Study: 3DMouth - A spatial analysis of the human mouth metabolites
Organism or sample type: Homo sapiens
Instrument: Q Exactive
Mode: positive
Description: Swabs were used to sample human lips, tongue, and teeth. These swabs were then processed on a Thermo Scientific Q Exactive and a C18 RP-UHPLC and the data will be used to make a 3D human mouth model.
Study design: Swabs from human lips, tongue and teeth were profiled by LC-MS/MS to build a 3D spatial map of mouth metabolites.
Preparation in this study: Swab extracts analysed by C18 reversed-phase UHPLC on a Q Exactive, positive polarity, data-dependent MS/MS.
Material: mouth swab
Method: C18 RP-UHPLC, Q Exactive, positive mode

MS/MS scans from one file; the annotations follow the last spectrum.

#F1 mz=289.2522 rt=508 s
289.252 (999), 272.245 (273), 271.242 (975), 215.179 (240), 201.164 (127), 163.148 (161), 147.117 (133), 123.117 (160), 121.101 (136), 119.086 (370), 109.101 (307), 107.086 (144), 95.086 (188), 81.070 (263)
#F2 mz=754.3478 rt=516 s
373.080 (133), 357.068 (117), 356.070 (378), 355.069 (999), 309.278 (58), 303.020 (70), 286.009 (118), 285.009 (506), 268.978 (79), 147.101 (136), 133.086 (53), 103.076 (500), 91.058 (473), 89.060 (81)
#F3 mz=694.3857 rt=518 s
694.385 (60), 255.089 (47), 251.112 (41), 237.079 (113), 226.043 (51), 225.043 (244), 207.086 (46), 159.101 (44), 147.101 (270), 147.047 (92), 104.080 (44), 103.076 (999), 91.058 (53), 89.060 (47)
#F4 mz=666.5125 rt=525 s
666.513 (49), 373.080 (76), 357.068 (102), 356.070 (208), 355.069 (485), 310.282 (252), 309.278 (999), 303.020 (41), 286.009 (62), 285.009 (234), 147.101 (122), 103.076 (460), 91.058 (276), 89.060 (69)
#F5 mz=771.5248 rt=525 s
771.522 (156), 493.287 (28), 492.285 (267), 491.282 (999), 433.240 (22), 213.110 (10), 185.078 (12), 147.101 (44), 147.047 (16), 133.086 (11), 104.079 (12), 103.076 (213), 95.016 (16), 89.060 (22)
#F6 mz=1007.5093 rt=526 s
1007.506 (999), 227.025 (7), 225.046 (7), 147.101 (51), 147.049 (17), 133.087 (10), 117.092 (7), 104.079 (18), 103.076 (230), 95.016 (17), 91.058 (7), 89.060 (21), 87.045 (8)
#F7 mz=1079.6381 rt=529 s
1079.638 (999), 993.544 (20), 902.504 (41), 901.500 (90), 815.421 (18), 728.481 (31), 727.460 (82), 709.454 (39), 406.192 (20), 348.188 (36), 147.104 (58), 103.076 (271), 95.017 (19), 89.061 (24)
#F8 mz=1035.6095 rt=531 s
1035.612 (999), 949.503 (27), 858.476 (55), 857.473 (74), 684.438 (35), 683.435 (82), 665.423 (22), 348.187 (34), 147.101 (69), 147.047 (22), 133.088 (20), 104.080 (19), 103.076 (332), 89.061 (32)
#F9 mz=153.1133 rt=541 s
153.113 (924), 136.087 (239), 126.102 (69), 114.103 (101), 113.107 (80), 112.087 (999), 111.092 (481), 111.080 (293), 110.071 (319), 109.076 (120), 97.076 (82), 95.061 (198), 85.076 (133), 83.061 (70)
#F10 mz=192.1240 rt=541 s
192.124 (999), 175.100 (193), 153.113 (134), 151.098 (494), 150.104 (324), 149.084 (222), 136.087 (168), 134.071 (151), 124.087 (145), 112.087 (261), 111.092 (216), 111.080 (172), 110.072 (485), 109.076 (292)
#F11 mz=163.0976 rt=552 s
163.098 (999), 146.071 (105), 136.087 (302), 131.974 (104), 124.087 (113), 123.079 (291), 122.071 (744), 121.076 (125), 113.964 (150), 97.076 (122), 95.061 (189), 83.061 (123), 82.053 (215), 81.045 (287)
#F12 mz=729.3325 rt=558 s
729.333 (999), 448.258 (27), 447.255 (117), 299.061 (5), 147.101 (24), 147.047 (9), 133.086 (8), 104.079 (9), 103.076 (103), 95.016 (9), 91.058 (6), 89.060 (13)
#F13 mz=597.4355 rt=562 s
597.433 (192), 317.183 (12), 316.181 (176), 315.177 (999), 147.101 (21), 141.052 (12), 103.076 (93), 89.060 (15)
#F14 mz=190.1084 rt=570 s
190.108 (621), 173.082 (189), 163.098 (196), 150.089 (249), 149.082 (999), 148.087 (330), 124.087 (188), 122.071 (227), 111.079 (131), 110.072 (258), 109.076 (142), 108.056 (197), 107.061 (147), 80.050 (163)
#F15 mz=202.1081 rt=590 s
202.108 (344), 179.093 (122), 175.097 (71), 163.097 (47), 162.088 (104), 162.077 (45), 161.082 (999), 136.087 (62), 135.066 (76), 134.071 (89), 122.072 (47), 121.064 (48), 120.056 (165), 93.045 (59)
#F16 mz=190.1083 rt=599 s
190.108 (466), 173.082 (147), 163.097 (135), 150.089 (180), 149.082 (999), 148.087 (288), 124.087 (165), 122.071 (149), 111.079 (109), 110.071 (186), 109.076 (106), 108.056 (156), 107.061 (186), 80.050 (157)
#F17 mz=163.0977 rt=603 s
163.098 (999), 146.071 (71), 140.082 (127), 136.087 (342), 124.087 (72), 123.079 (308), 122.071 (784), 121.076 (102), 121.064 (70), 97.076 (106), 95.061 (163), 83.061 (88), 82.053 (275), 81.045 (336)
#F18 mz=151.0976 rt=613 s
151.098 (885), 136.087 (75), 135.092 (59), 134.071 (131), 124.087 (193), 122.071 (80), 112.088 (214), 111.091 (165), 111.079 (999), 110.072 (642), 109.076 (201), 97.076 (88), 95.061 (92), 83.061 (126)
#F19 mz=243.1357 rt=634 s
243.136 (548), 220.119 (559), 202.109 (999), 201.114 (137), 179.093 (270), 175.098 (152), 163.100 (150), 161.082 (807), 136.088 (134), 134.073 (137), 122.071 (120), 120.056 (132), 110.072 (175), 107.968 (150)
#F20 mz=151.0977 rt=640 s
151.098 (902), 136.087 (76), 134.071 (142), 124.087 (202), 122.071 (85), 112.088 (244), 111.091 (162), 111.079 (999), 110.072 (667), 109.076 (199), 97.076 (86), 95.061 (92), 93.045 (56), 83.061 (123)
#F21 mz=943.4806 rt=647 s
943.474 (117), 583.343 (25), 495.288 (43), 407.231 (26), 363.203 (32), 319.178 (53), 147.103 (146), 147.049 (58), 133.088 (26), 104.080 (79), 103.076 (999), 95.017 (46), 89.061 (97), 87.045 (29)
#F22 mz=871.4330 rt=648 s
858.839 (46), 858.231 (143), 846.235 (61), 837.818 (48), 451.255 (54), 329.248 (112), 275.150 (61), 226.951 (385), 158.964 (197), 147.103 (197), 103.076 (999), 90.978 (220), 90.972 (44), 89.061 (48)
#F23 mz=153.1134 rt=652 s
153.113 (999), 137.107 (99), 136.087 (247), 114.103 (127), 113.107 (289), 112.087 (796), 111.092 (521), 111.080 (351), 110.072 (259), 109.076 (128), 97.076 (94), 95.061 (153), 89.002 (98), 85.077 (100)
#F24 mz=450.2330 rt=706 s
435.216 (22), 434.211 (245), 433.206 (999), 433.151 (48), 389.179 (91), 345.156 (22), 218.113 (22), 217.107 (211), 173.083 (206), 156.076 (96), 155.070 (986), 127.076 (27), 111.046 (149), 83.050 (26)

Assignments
F1 (289.2522): Ion formula C20H33O+; adduct and structure open.
Fragment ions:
81.070 C6H9+
95.086 C7H11+ (C13H22O lost)
107.086 C8H11+ (C12H22O lost)
109.101 C8H13+ (C12H20O lost)
119.086 C9H11+ (C11H22O lost)
121.101 C9H13+ (C11H20O lost)
123.117 C9H15+ (C11H18O lost)
147.117 C11H15+ (C9H18O lost)
163.148 C12H19+ (C8H14O lost)
201.164 C15H21+ (C5H12O lost)
215.179 C16H23+ (C4H10O lost)
271.242 C20H31+ (H2O lost)
289.252 C20H33O+ precursor
F2 (754.3478): No confident match or formula.
F3 (694.3857): Not annotated.
F4 (666.5125): C35H72NO10+; most likely C35H68O10 as [M+NH4]+. No structure assigned. Confidence 0.99.
Fragment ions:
103.076 C5H11O2+
147.101 C7H15O3+
309.278 C20H37O2+
666.513 C35H72NO10+ precursor
Possible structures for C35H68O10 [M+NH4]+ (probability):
CCCCCCCCC=CCCCCCCCC(=O)OCCOCCOCCOCCOCCOCCOCCOCCOC (in silico) (0.14)
none of these (0.86)
F5 (771.5248): Unassigned.
F6 (1007.5093): Unassigned.
F7 (1079.6381): Unknown.
F8 (1035.6095): No annotation.
F9 (153.1133): Ion formula C7H13N4+; adduct and structure open.
Fragment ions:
83.061 C4H7N2+ (C3H6N2 lost)
85.076 C4H9N2+ (C3H4N2 lost)
95.061 C5H7N2+ (C2H6N2 lost)
97.076 C5H9N2+ (C2H4N2 lost)
109.076 C6H9N2+ (CH4N2 lost)
110.071 C5H8N3+ (C2H5N lost)
111.092 C6H11N2+ (CH2N2 lost)
112.087 C5H10N3+ (C2H3N lost)
113.107 C6H13N2+ (CN2 lost)
114.103 C5H12N3+ (C2HN lost)
126.102 C6H12N3+ (HCN lost)
136.087 C7H10N3+ (NH3 lost)
153.113 C7H13N4+ precursor
F10 (192.1240): Ion formula C9H14N5+; adduct and structure open. Confidence 0.96.
Fragment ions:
109.076 C6H9N2+ (C3H5N3 lost)
110.072 C5H8N3+ (C4H6N2 lost)
111.092 C6H11N2+ (C3H3N3 lost)
112.087 C5H10N3+ (C4H4N2 lost)
124.087 C6H10N3+ (C3H4N2 lost)
134.071 C7H8N3+ (C2H6N2 lost)
136.087 C7H10N3+ (C2H4N2 lost)
151.098 C7H11N4+ (C2H3N lost)
153.113 C7H13N4+ (C2HN lost)
192.124 C9H14N5+ precursor
F11 (163.0976): Ion formula C8H11N4+; adduct and structure open.
Fragment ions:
81.045 C4H5N2+ (C4H6N2 lost)
83.061 C4H7N2+ (C4H4N2 lost)
95.061 C5H7N2+ (C3H4N2 lost)
97.076 C5H9N2+ (C3H2N2 lost)
121.076 C7H9N2+ (CH2N2 lost)
122.071 C6H8N3+ (C2H3N lost)
123.079 C6H9N3+•
124.087 C6H10N3+ (C2HN lost)
136.087 C7H10N3+ (HCN lost)
146.071 C8H8N3+ (NH3 lost)
163.098 C8H11N4+ precursor
F12 (729.3325): Unassigned.
F13 (597.4355): Unassigned.
F14 (190.1084): Ion formula C9H12N5+; adduct and structure open.
Fragment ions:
80.050 C5H6N+ (C4H6N4 lost)
107.061 C6H7N2+ (C3H5N3 lost)
108.056 C5H6N3+ (C4H6N2 lost)
109.076 C6H9N2+ (C3H3N3 lost)
110.072 C5H8N3+ (C4H4N2 lost)
122.071 C6H8N3+ (C3H4N2 lost)
124.087 C6H10N3+ (C3H2N2 lost)
148.087 C8H10N3+ (CH2N2 lost)
149.082 C7H9N4+ (C2H3N lost)
150.089 C7H10N4+•
163.098 C8H11N4+ (HCN lost)
173.082 C9H9N4+ (NH3 lost)
190.108 C9H12N5+ precursor
F15 (202.1081): Ion formula C10H12N5+; adduct and structure open. Confidence 0.99.
Fragment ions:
93.045 C5H5N2+ (C5H7N3 lost)
120.056 C6H6N3+ (C4H6N2 lost)
122.072 C6H8N3+ (C4H4N2 lost)
134.071 C7H8N3+ (C3H4N2 lost)
135.066 C6H7N4+ (C4H5N lost)
136.087 C7H10N3+ (C3H2N2 lost)
161.082 C8H9N4+ (C2H3N lost)
162.077 C7H8N5+ (C3H4 lost)
163.097 C8H11N4+ (C2HN lost)
175.097 C9H11N4+ (HCN lost)
202.108 C10H12N5+ precursor
F16 (190.1083): Ion formula C9H12N5+; adduct and structure open.
Fragment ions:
80.050 C5H6N+ (C4H6N4 lost)
107.061 C6H7N2+ (C3H5N3 lost)
108.056 C5H6N3+ (C4H6N2 lost)
109.076 C6H9N2+ (C3H3N3 lost)
110.071 C5H8N3+ (C4H4N2 lost)
122.071 C6H8N3+ (C3H4N2 lost)
124.087 C6H10N3+ (C3H2N2 lost)
148.087 C8H10N3+ (CH2N2 lost)
149.082 C7H9N4+ (C2H3N lost)
163.097 C8H11N4+ (HCN lost)
173.082 C9H9N4+ (NH3 lost)
190.108 C9H12N5+ precursor
F17 (163.0977): Ion formula C8H11N4+; adduct and structure open. Confidence 1.00.
Fragment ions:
81.045 C4H5N2+ (C4H6N2 lost)
83.061 C4H7N2+ (C4H4N2 lost)
95.061 C5H7N2+ (C3H4N2 lost)
97.076 C5H9N2+ (C3H2N2 lost)
121.076 C7H9N2+ (CH2N2 lost)
122.071 C6H8N3+ (C2H3N lost)
123.079 C6H9N3+•
124.087 C6H10N3+ (C2HN lost)
136.087 C7H10N3+ (HCN lost)
146.071 C8H8N3+ (NH3 lost)
163.098 C8H11N4+ precursor
F18 (151.0976): Ion formula C7H11N4+; adduct and structure open. Confidence 0.99.
Fragment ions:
83.061 C4H7N2+ (C3H4N2 lost)
95.061 C5H7N2+ (C2H4N2 lost)
97.076 C5H9N2+ (C2H2N2 lost)
109.076 C6H9N2+ (CH2N2 lost)
110.072 C5H8N3+ (C2H3N lost)
111.091 C6H11N2+ (CN2 lost)
112.088 C5H10N3+ (C2HN lost)
122.071 C6H8N3+ (CH3N lost)
124.087 C6H10N3+ (HCN lost)
134.071 C7H8N3+ (NH3 lost)
151.098 C7H11N4+ precursor
F19 (243.1357): Ion formula C12H15N6+; adduct and structure open. This ion alone may not settle the call. Confidence 0.97.
Fragment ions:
110.072 C5H8N3+ (C7H7N3 lost)
120.056 C6H6N3+ (C6H9N3 lost)
122.071 C6H8N3+ (C6H7N3 lost)
161.082 C8H9N4+ (C4H6N2 lost)
175.098 C9H11N4+ (C3H4N2 lost)
201.114 C11H13N4+ (CH2N2 lost)
202.109 C10H12N5+ (C2H3N lost)
243.136 C12H15N6+ precursor
F20 (151.0977): Ion formula C7H11N4+; adduct and structure open.
Fragment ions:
83.061 C4H7N2+ (C3H4N2 lost)
93.045 C5H5N2+ (C2H6N2 lost)
95.061 C5H7N2+ (C2H4N2 lost)
97.076 C5H9N2+ (C2H2N2 lost)
109.076 C6H9N2+ (CH2N2 lost)
110.072 C5H8N3+ (C2H3N lost)
111.091 C6H11N2+ (CN2 lost)
112.088 C5H10N3+ (C2HN lost)
122.071 C6H8N3+ (CH3N lost)
124.087 C6H10N3+ (HCN lost)
134.071 C7H8N3+ (NH3 lost)
151.098 C7H11N4+ precursor
F21 (943.4806): Not annotated.
F22 (871.4330): No annotation.
F23 (153.1134): Ion formula C7H13N4+; adduct and structure open. Confidence 0.99.
Fragment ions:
85.077 C4H9N2+ (C3H4N2 lost)
95.061 C5H7N2+ (C2H6N2 lost)
97.076 C5H9N2+ (C2H4N2 lost)
109.076 C6H9N2+ (CH4N2 lost)
110.072 C5H8N3+ (C2H5N lost)
111.092 C6H11N2+ (CH2N2 lost)
112.087 C5H10N3+ (C2H3N lost)
113.107 C6H13N2+ (CN2 lost)
114.103 C5H12N3+ (C2HN lost)
136.087 C7H10N3+ (NH3 lost)
153.113 C7H13N4+ precursor
F24 (450.2330): Ion formula C20H36NO10+; adduct and structure open.
Fragment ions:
173.083 C11H11NO+•
217.107 C10H17O5+
433.206 C20H33O10+ (NH3 lost)
